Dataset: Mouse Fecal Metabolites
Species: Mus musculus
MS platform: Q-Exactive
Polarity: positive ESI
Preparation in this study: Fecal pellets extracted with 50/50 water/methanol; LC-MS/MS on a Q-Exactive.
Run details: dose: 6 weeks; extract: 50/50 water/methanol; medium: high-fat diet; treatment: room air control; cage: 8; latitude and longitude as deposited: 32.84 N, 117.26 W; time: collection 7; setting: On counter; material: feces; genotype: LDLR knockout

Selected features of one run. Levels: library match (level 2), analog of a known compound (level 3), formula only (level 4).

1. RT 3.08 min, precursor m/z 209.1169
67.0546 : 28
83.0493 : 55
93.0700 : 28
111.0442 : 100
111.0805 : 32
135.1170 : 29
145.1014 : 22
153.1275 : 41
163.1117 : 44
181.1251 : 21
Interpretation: The ion is C12H17O3+.
Peak assignments: 67.0546: C5H7+ | 83.0493: C5H7O+ | 93.0700: C7H9+ | 111.0442: C6H7O2+ (C6H10O lost) | 111.0805: C7H11O+ (C5H6O2 lost) | 135.1170: C10H15+ (C2H2O3 lost) | 145.1014: C11H13+ (CH2O2 + H2O lost) | 153.1275: C10H17O+ (C2O2 lost) | 163.1117: C11H15O+ (CH2O2 lost)

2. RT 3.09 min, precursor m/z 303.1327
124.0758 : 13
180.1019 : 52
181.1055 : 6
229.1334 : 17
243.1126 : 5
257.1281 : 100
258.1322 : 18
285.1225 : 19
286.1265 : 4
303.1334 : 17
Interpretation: Ion C16H19N2O4+, likely [M+H]+ of C16H18N2O4; structure open.
Peak assignments: 124.0758: C7H10NO+ | 180.1019: C10H14NO2+ | 229.1334: C14H17N2O+ (C2H2O3 lost) | 243.1126: C14H15N2O2+ (C2H4O2 lost) | 257.1281: C15H17N2O2+ (CH2O2 lost) | 285.1225: C16H17N2O3+ (H2O lost) | 303.1334: C16H19N2O4+ precursor
Candidates for C16H18N2O4 [M+H]+, with the chance of each: C=CC1=C(C)C(=CC2=C(C)C(CCC(=O)O)C(=O)N2)NC1=O (0.17) | other (0.83)

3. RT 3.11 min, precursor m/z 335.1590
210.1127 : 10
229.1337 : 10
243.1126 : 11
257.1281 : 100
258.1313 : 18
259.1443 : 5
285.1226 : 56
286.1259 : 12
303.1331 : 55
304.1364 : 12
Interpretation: Ion C17H23N2O5+, likely [M+H]+ of C17H22N2O5; structure open.
Peak assignments: 210.1127: C11H16NO3+ | 229.1337: C14H17N2O+ | 243.1126: C14H15N2O2+ (C3H8O3 lost) | 257.1281: C15H17N2O2+ (C2H6O3 lost) | 259.1443: C15H19N2O2+ (C2H4O3 lost) | 285.1226: C16H17N2O3+ (CH6O2 lost) | 303.1331: C16H19N2O4+ (CH4O lost)

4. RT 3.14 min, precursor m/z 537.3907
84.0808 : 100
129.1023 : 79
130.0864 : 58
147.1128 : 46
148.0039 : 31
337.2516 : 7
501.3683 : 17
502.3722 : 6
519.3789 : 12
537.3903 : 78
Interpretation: Ion C30H53N2O6+, likely [M+H]+ of C30H52N2O6; structure open. Likely class: Steroids and steroid derivatives.
Peak assignments: 84.0808: C5H10N+ | 129.1023: C6H13N2O+ | 130.0864: C6H12NO2+ | 147.1128: C6H15N2O2+ | 501.3683: C30H49N2O4+ (2 H2O lost) | 519.3789: C30H51N2O5+ (H2O lost) | 537.3903: C30H53N2O6+ precursor
Candidates for C30H52N2O6 [M+H]+, with the chance of each: Lys-bMCA, CC(CCC(=O)NC(CCCCN)C(=O)O)C1CCC2C3C(O)C(O)C4CC(O)CCC4(C)C3CCC12C (in silico) (0.07) | Lys-CA, CC(CCC(=O)NC(CCCCN)C(=O)O)C1CCC2C3C(O)CC4CC(O)CCC4(C)C3CC(O)C12C (0.05) | other (0.88)

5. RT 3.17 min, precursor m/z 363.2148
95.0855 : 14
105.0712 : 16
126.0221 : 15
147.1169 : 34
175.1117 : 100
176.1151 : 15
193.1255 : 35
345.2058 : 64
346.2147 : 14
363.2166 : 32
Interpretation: The ion is C21H31O5+.
Peak assignments: 95.0855: C7H11+ | 105.0712: C8H9+ | 147.1169: C11H15+ | 175.1117: C12H15O+ | 345.2058: C21H29O4+ (H2O lost) | 346.2147: C21H30O4+• | 363.2166: C21H31O5+ precursor

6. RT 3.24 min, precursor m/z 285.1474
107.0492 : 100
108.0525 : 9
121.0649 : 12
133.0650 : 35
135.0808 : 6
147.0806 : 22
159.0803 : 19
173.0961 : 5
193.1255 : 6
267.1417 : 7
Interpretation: The ion is C18H21O3+.
Peak assignments: 107.0492: C7H7O+ | 121.0649: C8H9O+ | 133.0650: C9H9O+ | 135.0808: C9H11O+ | 147.0806: C10H11O+ | 159.0803: C11H11O+ | 173.0961: C12H13O+

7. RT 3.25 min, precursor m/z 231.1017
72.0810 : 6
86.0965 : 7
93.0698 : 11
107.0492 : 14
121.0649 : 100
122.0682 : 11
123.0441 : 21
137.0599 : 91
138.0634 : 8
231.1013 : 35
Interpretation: C14H14O3, [M+H]+: Dihydroresveratrol or an isomer (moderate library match). Oc1ccc(CCc2cc(O)cc(O)c2)cc1. (Phenylpropanoids and polyketides > Stilbenes).
Peak assignments: 107.0492: C7H7O+ | 121.0649: C8H9O+ | 137.0599: C8H9O2+ (C6H6O lost) | 231.1013: C14H15O3+ precursor

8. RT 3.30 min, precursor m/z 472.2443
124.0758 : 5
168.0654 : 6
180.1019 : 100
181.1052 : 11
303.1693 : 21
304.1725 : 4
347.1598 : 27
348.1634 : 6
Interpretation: Unassigned.

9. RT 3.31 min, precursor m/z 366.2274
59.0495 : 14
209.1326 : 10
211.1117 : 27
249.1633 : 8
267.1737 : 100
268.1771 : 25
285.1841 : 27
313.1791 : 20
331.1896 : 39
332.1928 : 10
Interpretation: Ion C20H32NO5+, likely [M+NH4]+ of C20H28O5; structure open. Likely class: Prenol lipids.
Peak assignments: 59.0495: C3H7O+ | 249.1633: C19H21+ | 267.1737: C19H23O+ (CH9NO4 lost) | 285.1841: C19H25O2+ (CH7NO3 lost) | 313.1791: C20H25O3+ (2 H2O + NH3 lost) | 331.1896: C20H27O4+ (H2O + NH3 lost)

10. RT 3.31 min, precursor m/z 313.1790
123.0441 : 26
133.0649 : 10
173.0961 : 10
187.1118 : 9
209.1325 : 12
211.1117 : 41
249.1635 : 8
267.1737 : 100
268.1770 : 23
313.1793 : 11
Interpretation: The ion is C20H25O3+.
Peak assignments: 123.0441: C7H7O2+ | 133.0649: C9H9O+ | 173.0961: C12H13O+ | 187.1118: C13H15O+ | 209.1325: C16H17+ | 211.1117: C15H15O+ | 249.1635: C19H21+ (CH2O2 + H2O lost) | 267.1737: C19H23O+ (CH2O2 lost) | 313.1793: C20H25O3+ precursor

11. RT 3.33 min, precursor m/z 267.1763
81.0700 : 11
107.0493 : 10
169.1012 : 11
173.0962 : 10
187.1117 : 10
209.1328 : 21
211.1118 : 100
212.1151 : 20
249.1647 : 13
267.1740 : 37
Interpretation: The ion is C19H23O+.
Peak assignments: 81.0700: C6H9+ | 107.0493: C7H7O+ | 169.1012: C13H13+ (C6H10O lost) | 173.0962: C12H13O+ (C7H10 lost) | 187.1117: C13H15O+ (C6H8 lost) | 209.1328: C16H17+ (C3H6O lost) | 211.1118: C15H15O+ (C4H8 lost) | 249.1647: C19H21+ (H2O lost) | 267.1740: C19H23O+ precursor

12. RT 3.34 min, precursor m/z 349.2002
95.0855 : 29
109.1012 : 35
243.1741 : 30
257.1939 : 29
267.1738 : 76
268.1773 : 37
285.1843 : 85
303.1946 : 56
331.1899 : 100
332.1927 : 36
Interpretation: Ion C20H29O5+, likely [M+H]+ of C20H28O5; structure open. Likely class: Prenol lipids.
Peak assignments: 95.0855: C7H11+ | 109.1012: C8H13+ | 243.1741: C17H23O+ | 267.1738: C19H23O+ (CH6O4 lost) | 285.1843: C19H25O2+ (CH2O2 + H2O lost) | 303.1946: C19H27O3+ (CH2O2 lost) | 331.1899: C20H27O4+ (H2O lost)

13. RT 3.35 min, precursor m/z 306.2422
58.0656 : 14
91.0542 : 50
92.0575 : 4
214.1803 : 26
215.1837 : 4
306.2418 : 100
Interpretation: Ion C19H32NO2+, likely [M]+ of C19H32NO2; structure open. Likely class: Benzene and substituted derivatives.
Peak assignments: 58.0656: C3H8N+ | 91.0542: C7H7+ | 214.1803: C12H24NO2+ (C7H8 lost) | 306.2418: C19H32NO2+ precursor
Candidates for C19H32NO2 [M]+, with the chance of each: C[N+](C)(CCCCCCCCCC(=O)O)Cc1ccccc1 (in silico) (0.21) | other (0.79)

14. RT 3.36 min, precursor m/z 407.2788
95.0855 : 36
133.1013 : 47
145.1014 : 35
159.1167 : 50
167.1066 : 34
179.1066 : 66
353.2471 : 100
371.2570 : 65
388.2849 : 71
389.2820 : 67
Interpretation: Ion C24H39O5+, likely [M+H]+ of C24H38O5; structure open. Likely class: Steroids and steroid derivatives.
Peak assignments: 95.0855: C7H11+ | 133.1013: C10H13+ | 145.1014: C11H13+ | 159.1167: C12H15+ | 167.1066: C10H15O2+ | 179.1066: C11H15O2+ | 353.2471: C24H33O2+ (3 H2O lost) | 371.2570: C24H35O3+ (2 H2O lost)

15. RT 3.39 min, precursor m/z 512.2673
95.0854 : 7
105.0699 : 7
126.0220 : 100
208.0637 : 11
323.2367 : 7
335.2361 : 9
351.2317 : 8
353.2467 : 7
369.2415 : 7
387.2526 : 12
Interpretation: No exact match. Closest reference: taurohyocholic acid, CC(CCC(=O)NCCS(=O)(=O)O)C1CCC2C3C(O)C(O)C4CC(O)CCC4(C)C3CCC12C ([M+H-H2O]+ 498.2884), shifted by +13.9793 (+O -H2). That gives C26H42NO7S+. The formula is firmer than the structure.
Peak assignments: 95.0854: C7H11+ | 105.0699: C8H9+ | 126.0220: C2H8NO3S+ | 208.0637: C7H14NO4S+ | 351.2317: C24H31O2+

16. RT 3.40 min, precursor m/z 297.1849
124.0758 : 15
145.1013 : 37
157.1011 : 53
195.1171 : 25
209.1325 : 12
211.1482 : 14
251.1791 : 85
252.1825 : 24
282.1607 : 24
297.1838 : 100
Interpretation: The ion is C20H25O2+.
Peak assignments: 145.1013: C11H13+ | 157.1011: C12H13+ | 195.1171: C15H15+ | 209.1325: C16H17+ (C4H8O2 lost) | 211.1482: C16H19+ (C4H6O2 lost) | 251.1791: C19H23+ (CH2O2 lost) | 282.1607: C19H22O2+• | 297.1838: C20H25O2+ precursor
Candidates, with the chance of each: CC(C)(O)c1ccc2c(c1)C(O)CC1C(C)(C(=O)O)CCCC21C as [M+H-2H2O]+ (0.19) | C=C(C)c1ccc2c(c1)C=CC1C(C)(C(=O)O)CCCC21C as [M+H]+ (0.05) | other (0.76)

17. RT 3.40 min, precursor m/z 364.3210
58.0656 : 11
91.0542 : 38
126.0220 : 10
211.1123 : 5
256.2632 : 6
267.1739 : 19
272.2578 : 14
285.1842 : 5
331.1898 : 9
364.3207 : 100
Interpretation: The ion is C23H42NO2+.
Peak assignments: 58.0656: C3H8N+ | 91.0542: C7H7+ | 256.2632: C16H34NO+ | 272.2578: C16H34NO2+ (C7H8 lost) | 364.3207: C23H42NO2+ precursor
Candidates for C23H42NO2 [M]+, with the chance of each: benzoxonium chloride, CCCCCCCCCCCC[N+](CCO)(CCO)Cc1ccccc1 (0.06) | C[N+](C)(CCCCCCCCCCCCC(O)CO)Cc1ccccc1 (in silico) (0.06) | other (0.88)

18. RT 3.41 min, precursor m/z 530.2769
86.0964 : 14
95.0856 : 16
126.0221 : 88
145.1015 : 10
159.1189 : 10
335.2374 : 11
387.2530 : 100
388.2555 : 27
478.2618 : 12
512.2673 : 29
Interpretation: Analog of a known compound (CC(CCC(=O)NCCS(=O)(=O)O)C1CCC2C3C=CC4CC(=O)CCC4(C)C3CC(O)C12C); mass difference +34.0055, +H2O2. Ion C26H44NO8S+, neutral C26H43NO8S. The scaffold is a hypothesis.
Peak assignments: 86.0964: C5H12N+ | 95.0856: C7H11+ | 126.0221: C2H8NO3S+ | 145.1015: C11H13+ | 335.2374: C24H31O+ | 387.2530: C24H35O4+ | 512.2673: C26H42NO7S+ (H2O lost)

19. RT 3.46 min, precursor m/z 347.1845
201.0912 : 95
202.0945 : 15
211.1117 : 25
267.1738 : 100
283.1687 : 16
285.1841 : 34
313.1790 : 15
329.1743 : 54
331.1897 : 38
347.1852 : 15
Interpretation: The ion is C20H27O5+.
Peak assignments: 201.0912: C13H13O2+ | 211.1117: C15H15O+ | 267.1738: C19H23O+ (CH4O4 lost) | 283.1687: C19H23O2+ (CH2O2 + H2O lost) | 285.1841: C19H25O2+ (CH2O3 lost) | 329.1743: C20H25O4+ (H2O lost) | 347.1852: C20H27O5+ precursor

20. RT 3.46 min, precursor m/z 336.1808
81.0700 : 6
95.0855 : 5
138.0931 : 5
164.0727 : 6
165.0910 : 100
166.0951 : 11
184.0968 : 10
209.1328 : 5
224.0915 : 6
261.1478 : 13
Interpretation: Ion C18H26NO5+, likely [M+H]+ of C18H25NO5; structure open.
Peak assignments: 81.0700: C6H9+ | 95.0855: C7H11+ | 165.0910: C10H13O2+ | 184.0968: C9H14NO3+ | 209.1328: C16H17+ | 224.0915: C11H14NO4+ | 261.1478: C16H21O3+ (C2H5NO2 lost)
Candidates for C18H25NO5 [M+H]+, with the chance of each: alpha-CEHC glycine, Cc1c(C)c2c(c(C)c1O)CCC(C)(CCC(=O)NCC(=O)O)O2 (0.47) | other (0.53)

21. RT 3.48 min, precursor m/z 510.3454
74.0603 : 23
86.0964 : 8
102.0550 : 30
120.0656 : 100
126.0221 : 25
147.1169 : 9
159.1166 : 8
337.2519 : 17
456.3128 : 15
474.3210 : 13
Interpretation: Ion C28H48NO7+, likely [M+H]+ of C28H47NO7; structure open.
Peak assignments: 74.0603: C3H8NO+ | 86.0964: C5H12N+ | 102.0550: C4H8NO2+ | 120.0656: C4H10NO3+ | 147.1169: C11H15+ | 159.1166: C12H15+ | 456.3128: C28H42NO4+ (3 H2O lost) | 474.3210: C28H44NO5+ (2 H2O lost)
Candidates for C28H47NO7 [M+H]+, with the chance of each: Thr-bMCA, CC(O)C(NC(=O)CCC(C)C1CCC2C3C(O)C(O)C4CC(O)CCC4(C)C3CCC12C)C(=O)O (in silico) (0.08) | Thr-CA, CC(O)C(NC(=O)CCC(C)C1CCC2C3C(O)CC4CC(O)CCC4(C)C3CC(O)C12C)C(=O)O (0.05) | other (0.87)

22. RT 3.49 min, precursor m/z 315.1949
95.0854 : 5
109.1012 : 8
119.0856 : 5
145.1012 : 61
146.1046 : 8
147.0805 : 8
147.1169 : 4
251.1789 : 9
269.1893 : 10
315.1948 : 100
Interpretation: The ion is C20H27O3+.
Peak assignments: 95.0854: C7H11+ | 109.1012: C8H13+ | 119.0856: C9H11+ | 145.1012: C11H13+ | 147.0805: C10H11O+ | 147.1169: C11H15+ | 251.1789: C19H23+ (CH2O2 + H2O lost) | 269.1893: C19H25O+ (CH2O2 lost) | 315.1948: C20H27O3+ precursor

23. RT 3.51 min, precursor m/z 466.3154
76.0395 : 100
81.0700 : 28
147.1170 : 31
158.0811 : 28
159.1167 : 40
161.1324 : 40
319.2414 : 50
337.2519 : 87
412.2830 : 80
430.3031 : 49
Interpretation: Level 3: C26H43NO6 | [M+H]+ | glycocholic acid or isomer | CC(CCC(O)=NCC(=O)O)C1CCC2C3C(O)CC4CC(O)CCC4(C)C3CC(O)C12C The isomer glycohyocholic acid (CC(CCC(=O)NCC(=O)O)C1CCC2C3C(O)C(O)C4CC(O)CCC4(C)C3CCC12C) fits about as well. Compound class: Lipids and lipid-like molecules > Steroids and steroid derivatives.
Peak assignments: 76.0395: C2H6NO2+ | 81.0700: C6H9+ | 147.1170: C11H15+ | 158.0811: C7H12NO3+ | 159.1167: C12H15+ | 161.1324: C12H17+ | 319.2414: C24H31+ | 337.2519: C24H33O+ | 412.2830: C26H38NO3+ (3 H2O lost)

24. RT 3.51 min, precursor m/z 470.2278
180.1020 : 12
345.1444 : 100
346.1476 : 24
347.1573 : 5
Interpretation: No confident match or formula.

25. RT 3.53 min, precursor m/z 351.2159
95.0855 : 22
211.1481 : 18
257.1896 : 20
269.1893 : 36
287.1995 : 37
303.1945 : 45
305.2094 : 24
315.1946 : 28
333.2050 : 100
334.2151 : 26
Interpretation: Unassigned.

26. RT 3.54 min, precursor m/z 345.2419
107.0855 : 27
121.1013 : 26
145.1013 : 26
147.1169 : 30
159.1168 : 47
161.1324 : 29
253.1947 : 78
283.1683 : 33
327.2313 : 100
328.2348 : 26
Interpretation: The ion is C22H33O3+.
Peak assignments: 107.0855: C8H11+ | 121.1013: C9H13+ | 145.1013: C11H13+ | 147.1169: C11H15+ | 159.1168: C12H15+ | 161.1324: C12H17+ | 253.1947: C19H25+ (C3H8O3 lost) | 283.1683: C19H23O2+ (C3H10O lost) | 327.2313: C22H31O2+ (H2O lost)

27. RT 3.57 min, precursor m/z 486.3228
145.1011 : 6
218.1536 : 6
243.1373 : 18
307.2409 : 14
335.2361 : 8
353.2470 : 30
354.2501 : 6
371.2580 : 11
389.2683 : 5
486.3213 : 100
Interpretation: Best ion formula, uncertain: C29H44NO5+.
Peak assignments: 145.1011: C11H13+ | 218.1536: C14H20NO+ | 243.1373: C16H19O2+ | 307.2409: C23H31+ | 335.2361: C24H31O+ | 353.2470: C24H33O2+ | 371.2580: C24H35O3+ | 389.2683: C24H37O4+ (C5H7NO lost) | 486.3213: C29H44NO5+ precursor

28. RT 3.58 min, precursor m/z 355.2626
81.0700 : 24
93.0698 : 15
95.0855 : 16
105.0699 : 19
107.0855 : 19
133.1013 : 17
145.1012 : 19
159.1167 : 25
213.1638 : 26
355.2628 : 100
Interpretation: The ion is C24H35O2+. Likely class: Steroids and steroid derivatives.
Peak assignments: 81.0700: C6H9+ | 93.0698: C7H9+ | 95.0855: C7H11+ | 105.0699: C8H9+ | 107.0855: C8H11+ | 133.1013: C10H13+ | 145.1012: C11H13+ | 159.1167: C12H15+ | 213.1638: C16H21+ | 355.2628: C24H35O2+ precursor

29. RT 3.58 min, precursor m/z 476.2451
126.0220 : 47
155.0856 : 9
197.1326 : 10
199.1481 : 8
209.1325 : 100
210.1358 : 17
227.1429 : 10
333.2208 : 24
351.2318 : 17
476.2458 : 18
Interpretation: The ion is C26H38NO5S+. Likely class: Steroids and steroid derivatives.
Peak assignments: 126.0220: C2H8NO3S+ | 155.0856: C12H11+ | 197.1326: C15H17+ | 199.1481: C15H19+ | 209.1325: C16H17+ | 227.1429: C16H19O+ | 333.2208: C24H29O+ | 351.2318: C24H31O2+ | 476.2458: C26H38NO5S+ precursor

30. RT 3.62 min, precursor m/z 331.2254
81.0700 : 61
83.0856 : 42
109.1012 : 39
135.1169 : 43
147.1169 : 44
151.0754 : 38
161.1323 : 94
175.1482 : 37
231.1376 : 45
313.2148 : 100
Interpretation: Unknown.
